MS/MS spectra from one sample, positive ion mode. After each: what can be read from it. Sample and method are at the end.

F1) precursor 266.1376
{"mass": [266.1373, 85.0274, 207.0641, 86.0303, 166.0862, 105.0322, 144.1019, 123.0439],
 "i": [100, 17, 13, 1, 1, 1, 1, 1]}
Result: Benzoyl-carnitine, C14H20NO4, [M]+, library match (level 2). SMILES C[N+](C)(C)CC(CC(=O)O)OC(=O)c1ccccc1. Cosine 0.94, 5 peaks. Observed at 3.6 min.
Annotated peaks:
- 85.0274 C4H5O2+ acylcarnitine marker
- 105.0322 C7H5O+ benzoyl
- 123.0439 C7H7O2+ (C7H13NO2 lost)
- 144.1019 C7H14NO2+ (C7H6O2 lost)
- 207.0641 C11H11O4+ (C3H9N lost)
- 266.1373 C14H20NO4+ precursor

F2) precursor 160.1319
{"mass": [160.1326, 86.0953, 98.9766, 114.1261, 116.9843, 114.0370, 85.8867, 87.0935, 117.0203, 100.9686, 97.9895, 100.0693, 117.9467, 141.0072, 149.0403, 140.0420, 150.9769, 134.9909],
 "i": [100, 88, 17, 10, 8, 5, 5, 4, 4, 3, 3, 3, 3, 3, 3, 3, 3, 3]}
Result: Composition C8H18NO2+; not identified further. Confidence 0.99. Observed at 3.6 min.
Annotated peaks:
- 86.0953 C5H12N+ (C3H6O2 lost)
- 114.1261 C7H16N+ (CH2O2 lost)
- 160.1326 C8H18NO2+ precursor

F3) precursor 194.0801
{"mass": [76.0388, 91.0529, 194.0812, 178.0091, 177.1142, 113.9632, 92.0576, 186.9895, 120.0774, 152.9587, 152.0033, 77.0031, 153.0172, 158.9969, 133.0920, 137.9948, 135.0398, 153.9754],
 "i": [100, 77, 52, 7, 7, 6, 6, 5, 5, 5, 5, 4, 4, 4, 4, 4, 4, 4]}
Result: Neutral formula C10H11NO3 ([M+H]+); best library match Phenylacetylglycine, SMILES O=C(O)CN=C(O)Cc1ccccc1. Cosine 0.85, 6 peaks. Observed at 3.7 min.
Annotated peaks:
- 76.0388 C2H6NO2+ (C8H6O lost)
- 91.0529 C7H7+ benzyl/tropylium
- 194.0812 C10H12NO3+ precursor

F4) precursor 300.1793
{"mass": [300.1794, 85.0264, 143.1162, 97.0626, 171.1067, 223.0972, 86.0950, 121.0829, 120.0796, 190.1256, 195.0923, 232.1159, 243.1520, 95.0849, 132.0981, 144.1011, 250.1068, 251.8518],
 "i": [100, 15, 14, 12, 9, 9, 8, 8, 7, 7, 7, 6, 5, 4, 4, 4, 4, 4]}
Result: CAR 8:2;O, C15H25NO5, [M+H]+; acylcarnitine by its class-specific fragments. Only the carbons, unsaturation and extra oxygens of the chain are known. Observed at 3.7 min.
Annotated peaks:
- 86.0950 C5H12N+
- 95.0849 C7H11+
- 120.0796 C8H10N+ (C7H16O5 lost)
- 144.1011 C7H14NO2+ (C8H12O3 lost)
- 232.1159 C10H18NO5+ (C5H8 lost)
- 300.1794 C15H26NO5+ precursor

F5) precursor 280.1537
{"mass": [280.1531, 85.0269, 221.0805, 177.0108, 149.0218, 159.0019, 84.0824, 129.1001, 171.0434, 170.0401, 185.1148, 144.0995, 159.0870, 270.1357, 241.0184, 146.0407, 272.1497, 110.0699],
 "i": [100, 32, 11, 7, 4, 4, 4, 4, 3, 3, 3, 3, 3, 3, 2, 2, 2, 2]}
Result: Composition C15H22NO4+; not identified further. Confidence 0.99. Observed at 3.7 min.
Annotated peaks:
- 85.0269 C4H5O2+ (C11H17NO2 lost)
- 149.0218 C8H5O3+ (C7H17NO lost)
- 185.1148 C10H17O3+ (C5H5NO lost)
- 221.0805 C12H13O4+ (C3H9N lost)
- 280.1531 C15H22NO4+ precursor

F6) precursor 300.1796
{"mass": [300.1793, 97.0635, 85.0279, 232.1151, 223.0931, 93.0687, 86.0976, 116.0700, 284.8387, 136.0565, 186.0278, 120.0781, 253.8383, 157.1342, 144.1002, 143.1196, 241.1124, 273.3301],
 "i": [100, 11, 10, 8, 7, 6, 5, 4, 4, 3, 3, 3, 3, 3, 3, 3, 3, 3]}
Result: Level 3: CAR 8:2;O | C15H25NO5 | [M+H]+. Observed at 3.7 min.
Annotated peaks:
- 85.0279 C4H5O2+
- 93.0687 C7H9+
- 97.0635 C6H9O+
- 116.0700 C5H10NO2+ (C10H16O3 lost)
- 144.1002 C7H14NO2+ (C8H12O3 lost)
- 223.0931 C12H15O4+ (C3H11NO lost)
- 232.1151 C10H18NO5+ (C5H8 lost)
- 300.1793 C15H26NO5+ precursor

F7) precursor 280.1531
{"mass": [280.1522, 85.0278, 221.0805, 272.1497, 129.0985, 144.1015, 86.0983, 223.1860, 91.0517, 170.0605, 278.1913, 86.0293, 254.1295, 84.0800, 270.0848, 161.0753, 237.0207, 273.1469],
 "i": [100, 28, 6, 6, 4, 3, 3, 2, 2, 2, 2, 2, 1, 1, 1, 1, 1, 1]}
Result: Composition C15H22NO4+; not identified further. Confidence 0.98. Observed at 3.7 min.
Annotated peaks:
- 84.0800 C5H10N+ (C10H12O4 lost)
- 85.0278 C4H5O2+ (C11H17NO2 lost)
- 144.1015 C7H14NO2+ (C8H8O2 lost)
- 221.0805 C12H13O4+ (C3H9N lost)
- 280.1522 C15H22NO4+ precursor

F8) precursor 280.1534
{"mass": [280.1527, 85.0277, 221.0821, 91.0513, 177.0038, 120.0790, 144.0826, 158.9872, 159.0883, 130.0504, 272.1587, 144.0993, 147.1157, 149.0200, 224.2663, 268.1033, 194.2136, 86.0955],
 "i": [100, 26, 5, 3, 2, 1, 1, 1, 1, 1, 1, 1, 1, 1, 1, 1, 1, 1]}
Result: Composition C15H22NO4+; not identified further. Confidence 0.99. Observed at 3.8 min.
Annotated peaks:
- 85.0277 C4H5O2+ (C11H17NO2 lost)
- 120.0790 C8H10N+ (C7H12O4 lost)
- 130.0504 C5H8NO3+ (C10H14O lost)
- 280.1527 C15H22NO4+ precursor

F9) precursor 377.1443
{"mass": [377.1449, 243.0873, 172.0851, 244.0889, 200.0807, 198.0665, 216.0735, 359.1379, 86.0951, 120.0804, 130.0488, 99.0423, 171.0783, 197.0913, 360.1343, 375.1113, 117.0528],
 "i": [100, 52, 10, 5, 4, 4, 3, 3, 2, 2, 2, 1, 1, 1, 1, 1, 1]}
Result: Tentative: Riboflavin (C17H20N4O6, [M+H]+), Cc1cc2nc3c(O)nc(=O)nc-3n(CC(O)C(O)C(O)CO)c2cc1C, or a close isomer. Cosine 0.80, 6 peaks. Observed at 3.9 min.
Annotated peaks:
- 172.0851 C10H10N3+
- 200.0807 C11H10N3O+ (C6H11NO5 lost)
- 377.1449 C17H21N4O6+ precursor

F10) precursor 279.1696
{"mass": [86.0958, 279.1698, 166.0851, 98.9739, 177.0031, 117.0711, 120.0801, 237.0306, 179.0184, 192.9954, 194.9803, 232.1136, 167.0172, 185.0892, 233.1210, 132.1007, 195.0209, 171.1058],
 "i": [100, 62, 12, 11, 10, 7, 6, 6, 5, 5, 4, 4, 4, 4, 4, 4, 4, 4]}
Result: Ion C15H23N2O3+, likely [M+H]+ of C15H22N2O3; structure open. Likely class: Carboxylic acids and derivatives. Confidence 0.93. Observed at 4.0 min.
Structure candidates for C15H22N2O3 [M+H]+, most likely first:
- H-Leu-Phe-OH, CC(C)CC(N)C(=O)NC(Cc1ccccc1)C(=O)O 0.08
- H-Ile-Phe, CCC(C)C(N)C(=O)NC(Cc1ccccc1)C(=O)O 0.05
- none of these 0.87
Annotated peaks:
- 86.0958 C5H12N+ (C10H11NO3 lost)
- 120.0801 C8H10N+ (C7H13NO3 lost)
- 132.1007 C6H14NO2+ (C9H9NO lost)
- 166.0851 C9H12NO2+ (C6H11NO lost)
- 279.1698 C15H23N2O3+ precursor

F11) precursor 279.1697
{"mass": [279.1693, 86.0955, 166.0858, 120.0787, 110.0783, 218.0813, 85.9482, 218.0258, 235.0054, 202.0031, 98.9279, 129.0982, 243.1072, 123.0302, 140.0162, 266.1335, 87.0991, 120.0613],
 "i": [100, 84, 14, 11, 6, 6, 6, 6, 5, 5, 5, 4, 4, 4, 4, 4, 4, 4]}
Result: Ion C15H23N2O3+, likely [M+H]+ of C15H22N2O3; structure open. Likely class: Carboxylic acids and derivatives. Confidence 0.95. Observed at 4.0 min.
Structure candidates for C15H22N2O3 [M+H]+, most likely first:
- H-Leu-Phe-OH, CC(C)CC(N)C(=O)NC(Cc1ccccc1)C(=O)O 0.14
- H-Ile-Phe, CCC(C)C(N)C(=O)NC(Cc1ccccc1)C(=O)O 0.04
- none of these 0.82
Annotated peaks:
- 86.0955 C5H12N+ (C10H11NO3 lost)
- 120.0787 C8H10N+ (C7H13NO3 lost)
- 166.0858 C9H12NO2+ (C6H11NO lost)
- 279.1693 C15H23N2O3+ precursor

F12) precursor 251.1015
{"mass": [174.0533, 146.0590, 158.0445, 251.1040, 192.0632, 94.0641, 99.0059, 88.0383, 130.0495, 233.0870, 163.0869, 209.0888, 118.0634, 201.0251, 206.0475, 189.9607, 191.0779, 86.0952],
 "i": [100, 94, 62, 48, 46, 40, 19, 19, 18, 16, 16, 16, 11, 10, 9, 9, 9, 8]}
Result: C12H14N2O4, [M+H]+: CC(=O)NC(CC(=O)c1ccccc1N)C(=O)O or an isomer (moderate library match). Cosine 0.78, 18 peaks. Observed at 4.0 min.
Annotated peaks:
- 88.0383 C3H6NO2+ (C9H9NO2 lost)
- 94.0641 C6H8N+ (C6H7NO4 lost)
- 99.0059 C4H3O3+ (C8H12N2O lost)
- 130.0495 C5H8NO3+ (C7H7NO lost)
- 146.0590 C9H8NO+ (C3H7NO3 lost)
- 158.0445 C6H8NO4+ (C6H7N lost)
- 163.0869 C9H11N2O+ (C3H4O3 lost)
- 174.0533 C10H8NO2+ (C2H7NO2 lost)
- 192.0632 C10H10NO3+ (C2H5NO lost)
- 251.1040 C12H15N2O4+ precursor

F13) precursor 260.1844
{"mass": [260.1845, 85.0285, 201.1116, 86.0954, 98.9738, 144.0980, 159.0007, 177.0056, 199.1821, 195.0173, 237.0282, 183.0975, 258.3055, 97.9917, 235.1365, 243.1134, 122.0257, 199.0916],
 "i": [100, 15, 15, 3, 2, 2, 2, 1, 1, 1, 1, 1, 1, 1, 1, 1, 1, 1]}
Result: Composition C13H26NO4+; not identified further. Likely class: Fatty Acyls. Confidence 0.97. Observed at 4.0 min.
Annotated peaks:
- 85.0285 C4H5O2+ (C9H21NO2 lost)
- 86.0954 C5H12N+ (C8H14O4 lost)
- 201.1116 C10H17O4+ (C3H9N lost)
- 260.1845 C13H26NO4+ precursor

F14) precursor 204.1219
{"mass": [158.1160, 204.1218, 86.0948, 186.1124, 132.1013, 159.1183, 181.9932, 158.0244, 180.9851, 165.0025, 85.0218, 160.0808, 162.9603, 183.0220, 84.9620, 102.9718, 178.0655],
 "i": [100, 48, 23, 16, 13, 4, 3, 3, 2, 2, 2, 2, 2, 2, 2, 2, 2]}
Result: Composition C9H18NO4+; not identified further. Confidence 0.92. Observed at 4.1 min.
Annotated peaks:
- 86.0948 C5H12N+ (C4H6O4 lost)
- 132.1013 C6H14NO2+ (C3H4O2 lost)
- 158.1160 C8H16NO2+ (CH2O2 lost)
- 186.1124 C9H16NO3+ (H2O lost)
- 204.1218 C9H18NO4+ precursor

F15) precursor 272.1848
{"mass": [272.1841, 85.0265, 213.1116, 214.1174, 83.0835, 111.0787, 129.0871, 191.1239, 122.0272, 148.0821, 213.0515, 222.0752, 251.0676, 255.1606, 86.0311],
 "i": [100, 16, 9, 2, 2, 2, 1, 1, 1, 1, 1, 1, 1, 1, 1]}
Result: Composition C14H26NO4+; not identified further. Confidence 1.00. Observed at 4.1 min.
Annotated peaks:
- 85.0265 C4H5O2+ (C10H21NO2 lost)
- 111.0787 C7H11O+ (C7H15NO3 lost)
- 213.1116 C11H17O4+ (C3H9N lost)
- 272.1841 C14H26NO4+ precursor

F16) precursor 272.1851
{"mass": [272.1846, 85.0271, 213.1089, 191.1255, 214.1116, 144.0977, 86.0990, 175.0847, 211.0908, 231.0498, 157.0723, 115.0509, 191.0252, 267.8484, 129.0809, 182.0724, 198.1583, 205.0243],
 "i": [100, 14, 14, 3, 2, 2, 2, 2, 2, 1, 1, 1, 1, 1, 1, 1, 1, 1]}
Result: Composition C14H26NO4+; not identified further. Confidence 0.92. Observed at 4.2 min.
Annotated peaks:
- 85.0271 C4H5O2+ (C10H21NO2 lost)
- 191.1255 C9H19O4+ (C5H7N lost)
- 213.1089 C11H17O4+ (C3H9N lost)
- 272.1846 C14H26NO4+ precursor

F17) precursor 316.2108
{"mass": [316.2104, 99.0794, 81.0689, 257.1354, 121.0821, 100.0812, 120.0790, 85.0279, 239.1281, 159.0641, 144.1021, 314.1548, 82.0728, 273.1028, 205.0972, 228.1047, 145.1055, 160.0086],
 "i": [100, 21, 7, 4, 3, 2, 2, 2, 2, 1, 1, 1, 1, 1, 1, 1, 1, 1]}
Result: Composition C16H30NO5+; not identified further. Confidence 0.99. Observed at 4.3 min.
Annotated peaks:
- 81.0689 C6H9+
- 85.0279 C4H5O2+
- 99.0794 C6H11O+
- 120.0790 C8H10N+ (C8H20O5 lost)
- 144.1021 C7H14NO2+ (C9H16O3 lost)
- 159.0641 C7H11O4+ (C9H19NO lost)
- 239.1281 C13H19O4+ (C3H11NO lost)
- 257.1354 C13H21O5+ (C3H9N lost)
- 316.2104 C16H30NO5+ precursor

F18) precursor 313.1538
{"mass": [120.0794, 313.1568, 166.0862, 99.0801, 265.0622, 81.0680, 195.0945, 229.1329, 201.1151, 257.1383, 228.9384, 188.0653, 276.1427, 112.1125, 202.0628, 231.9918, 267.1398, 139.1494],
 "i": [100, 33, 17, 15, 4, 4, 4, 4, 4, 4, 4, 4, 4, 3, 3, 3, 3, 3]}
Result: Phe-Phe, NC(Cc1ccccc1)C(=O)NC(Cc1ccccc1)C(=O)O or a close isomer (C18H20N2O3, [M+H]+). Likely class: Carboxylic acids and derivatives. Confidence 1.00. Observed at 4.3 min.
Structure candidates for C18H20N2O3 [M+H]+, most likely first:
- Phe-Phe, NC(Cc1ccccc1)C(=O)NC(Cc1ccccc1)C(=O)O 1.00
- none of these 0.00
Annotated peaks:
- 81.0680 C6H9+
- 99.0801 C6H11O+
- 120.0794 C8H10N+ (C10H11NO3 lost)
- 166.0862 C9H12NO2+ (C9H9NO lost)
- 229.1329 C14H17N2O+ (C4H4O2 lost)

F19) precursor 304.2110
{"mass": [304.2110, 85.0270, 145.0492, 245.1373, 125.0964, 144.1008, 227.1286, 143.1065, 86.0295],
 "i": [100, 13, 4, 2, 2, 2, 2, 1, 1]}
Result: [M+H]+ of CAR 8:0;O, C15H29NO5 (rule-based lipid annotation). Only the carbons, unsaturation and extra oxygens of the chain are known. Observed at 4.3 min.
Annotated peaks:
- 85.0270 C4H5O2+
- 125.0964 C8H13O+ (C7H17NO4 lost)
- 143.1065 C8H15O2+ (C7H15NO3 lost)
- 144.1008 C7H14NO2+ (C8H16O3 lost)
- 145.0492 C6H9O4+ (C9H21NO lost)
- 245.1373 C12H21O5+ (C3H9N lost)
- 304.2110 C15H30NO5+ precursor

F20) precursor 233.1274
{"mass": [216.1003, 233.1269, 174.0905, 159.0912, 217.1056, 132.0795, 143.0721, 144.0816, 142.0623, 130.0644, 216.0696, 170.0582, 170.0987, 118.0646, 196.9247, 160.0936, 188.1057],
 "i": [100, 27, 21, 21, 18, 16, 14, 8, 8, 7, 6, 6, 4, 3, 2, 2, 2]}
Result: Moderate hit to Tryptophan ethyl ester, CCOC(=O)C(N)Cc1c[nH]c2ccccc12; C13H16N2O2 as [M+H]+. The formula is firmer than the structure. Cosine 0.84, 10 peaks. Observed at 4.3 min.
Annotated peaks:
- 130.0644 C9H8N+ (C4H9NO2 lost)
- 132.0795 C9H10N+ (C4H7NO2 lost)
- 159.0912 C10H11N2+ (C3H6O2 lost)
- 170.0582 C11H8NO+ (C2H9NO lost)
- 174.0905 C11H12NO+ (C2H5NO lost)
- 216.1003 C13H14NO2+ (NH3 lost)
- 233.1269 C13H17N2O2+ precursor

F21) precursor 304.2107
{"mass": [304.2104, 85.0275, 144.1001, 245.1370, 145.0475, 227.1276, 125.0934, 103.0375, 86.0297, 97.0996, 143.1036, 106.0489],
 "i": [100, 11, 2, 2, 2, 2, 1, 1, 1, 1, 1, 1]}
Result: Lipid: CAR 8:0;O (C15H29NO5, [M+H]+). Observed at 4.3 min.
Annotated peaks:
- 85.0275 C4H5O2+
- 97.0996 C7H13+
- 103.0375 C4H7O3+
- 106.0489 C3H8NO3+ (C12H22O2 lost)
- 144.1001 C7H14NO2+ (C8H16O3 lost)
- 145.0475 C6H9O4+ (C9H21NO lost)
- 227.1276 C12H19O4+ (C3H11NO lost)
- 245.1370 C12H21O5+ (C3H9N lost)
- 304.2104 C15H30NO5+ precursor

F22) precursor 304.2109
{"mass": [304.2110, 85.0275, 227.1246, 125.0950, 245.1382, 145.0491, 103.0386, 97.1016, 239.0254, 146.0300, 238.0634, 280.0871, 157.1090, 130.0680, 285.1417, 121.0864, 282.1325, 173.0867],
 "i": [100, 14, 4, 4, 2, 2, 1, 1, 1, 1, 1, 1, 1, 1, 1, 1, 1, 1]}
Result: Composition C15H30NO5+; not identified further. Confidence 0.96. Observed at 4.3 min.
Annotated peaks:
- 85.0275 C4H5O2+
- 97.1016 C7H13+
- 103.0386 C4H7O3+
- 121.0864 C5H13O3+ (C10H17NO2 lost)
- 125.0950 C8H13O+ (C7H17NO4 lost)
- 145.0491 C6H9O4+ (C9H21NO lost)
- 227.1246 C12H19O4+ (C3H11NO lost)
- 245.1382 C12H21O5+ (C3H9N lost)
- 304.2110 C15H30NO5+ precursor

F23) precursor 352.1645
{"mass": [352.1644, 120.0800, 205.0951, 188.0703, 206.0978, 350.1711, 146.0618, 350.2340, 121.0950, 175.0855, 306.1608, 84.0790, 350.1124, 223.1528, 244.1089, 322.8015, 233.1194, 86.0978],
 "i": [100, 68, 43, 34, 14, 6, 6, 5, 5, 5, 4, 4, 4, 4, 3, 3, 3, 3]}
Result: C20H21N3O3, [M+H]+: H-phe-trp-oh or an isomer (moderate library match). NC(Cc1ccccc1)C(=O)NC(Cc1c[nH]c2ccccc12)C(=O)O. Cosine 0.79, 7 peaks. Observed at 4.4 min.
Annotated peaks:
- 120.0800 C8H10N+
- 175.0855 C10H11N2O+ (C10H11NO2 lost)
- 188.0703 C11H10NO2+ (C9H12N2O lost)
- 205.0951 C11H13N2O2+ (C9H9NO lost)
- 352.1644 C20H22N3O3+ precursor

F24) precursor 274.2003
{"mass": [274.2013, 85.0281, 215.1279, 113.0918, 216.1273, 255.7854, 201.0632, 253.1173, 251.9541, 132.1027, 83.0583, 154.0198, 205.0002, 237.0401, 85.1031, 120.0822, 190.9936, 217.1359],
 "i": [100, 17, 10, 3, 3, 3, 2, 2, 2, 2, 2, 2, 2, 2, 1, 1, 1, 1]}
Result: Composition C14H28NO4+; not identified further. Confidence 0.95. Observed at 4.5 min.
Annotated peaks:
- 85.0281 C4H5O2+ (C10H23NO2 lost)
- 215.1279 C11H19O4+ (C3H9N lost)
- 274.2013 C14H28NO4+ precursor

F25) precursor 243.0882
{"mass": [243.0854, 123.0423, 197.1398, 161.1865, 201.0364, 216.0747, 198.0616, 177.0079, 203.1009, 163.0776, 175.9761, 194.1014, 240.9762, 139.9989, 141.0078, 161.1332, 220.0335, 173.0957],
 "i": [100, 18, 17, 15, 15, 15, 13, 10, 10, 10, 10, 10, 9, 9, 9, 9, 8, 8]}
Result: Unassigned. Observed at 4.7 min.

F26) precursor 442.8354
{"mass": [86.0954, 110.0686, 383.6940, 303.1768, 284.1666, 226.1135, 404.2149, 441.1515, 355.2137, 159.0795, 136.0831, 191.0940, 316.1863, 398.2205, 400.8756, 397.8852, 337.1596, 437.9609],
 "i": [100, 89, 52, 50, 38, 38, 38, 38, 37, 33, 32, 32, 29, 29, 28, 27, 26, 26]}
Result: No annotation. Observed at 4.9 min.

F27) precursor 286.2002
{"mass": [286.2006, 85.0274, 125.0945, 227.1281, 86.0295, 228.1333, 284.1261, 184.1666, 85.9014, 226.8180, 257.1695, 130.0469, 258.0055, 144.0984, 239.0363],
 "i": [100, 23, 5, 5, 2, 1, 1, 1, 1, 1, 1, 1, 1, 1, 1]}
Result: Composition C15H28NO4+; not identified further. Confidence 1.00. Observed at 4.9 min.
Annotated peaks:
- 85.0274 C4H5O2+
- 125.0945 C8H13O+ (C7H15NO3 lost)
- 227.1281 C12H19O4+ (C3H9N lost)
- 286.2006 C15H28NO4+ precursor

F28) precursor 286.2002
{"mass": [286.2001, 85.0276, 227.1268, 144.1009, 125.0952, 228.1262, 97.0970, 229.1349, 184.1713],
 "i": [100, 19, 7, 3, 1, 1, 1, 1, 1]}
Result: Composition C15H28NO4+; not identified further. Confidence 1.00. Observed at 4.9 min.
Annotated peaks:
- 85.0276 C4H5O2+
- 125.0952 C8H13O+ (C7H15NO3 lost)
- 144.1009 C7H14NO2+ (C8H14O2 lost)
- 227.1268 C12H19O4+ (C3H9N lost)
- 286.2001 C15H28NO4+ precursor

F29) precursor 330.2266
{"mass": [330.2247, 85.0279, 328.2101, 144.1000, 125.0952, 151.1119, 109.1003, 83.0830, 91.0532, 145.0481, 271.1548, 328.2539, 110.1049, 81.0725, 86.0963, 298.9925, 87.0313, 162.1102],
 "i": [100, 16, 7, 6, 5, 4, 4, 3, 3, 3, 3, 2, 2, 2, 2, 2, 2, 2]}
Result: Lipid: CAR 10:1;O (C17H31NO5, [M+H]+). The places of the oxygens and of any double bond are not determined. Observed at 4.9 min.
Annotated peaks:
- 85.0279 C4H5O2+
- 86.0963 C5H12N+
- 91.0532 C7H7+
- 109.1003 C8H13+
- 125.0952 C8H13O+
- 144.1000 C7H14NO2+ (C10H18O3 lost)
- 145.0481 C6H9O4+ (C11H23NO lost)
- 151.1119 C10H15O+ (C7H17NO4 lost)
- 162.1102 C7H16NO3+ (C10H16O2 lost)
- 330.2247 C17H32NO5+ precursor

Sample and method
Organism or sample type: Mus musculus
Instrument: maXis
Preparation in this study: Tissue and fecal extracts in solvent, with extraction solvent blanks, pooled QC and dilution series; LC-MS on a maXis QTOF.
Dataset: CalTech murine model autism study
Accession: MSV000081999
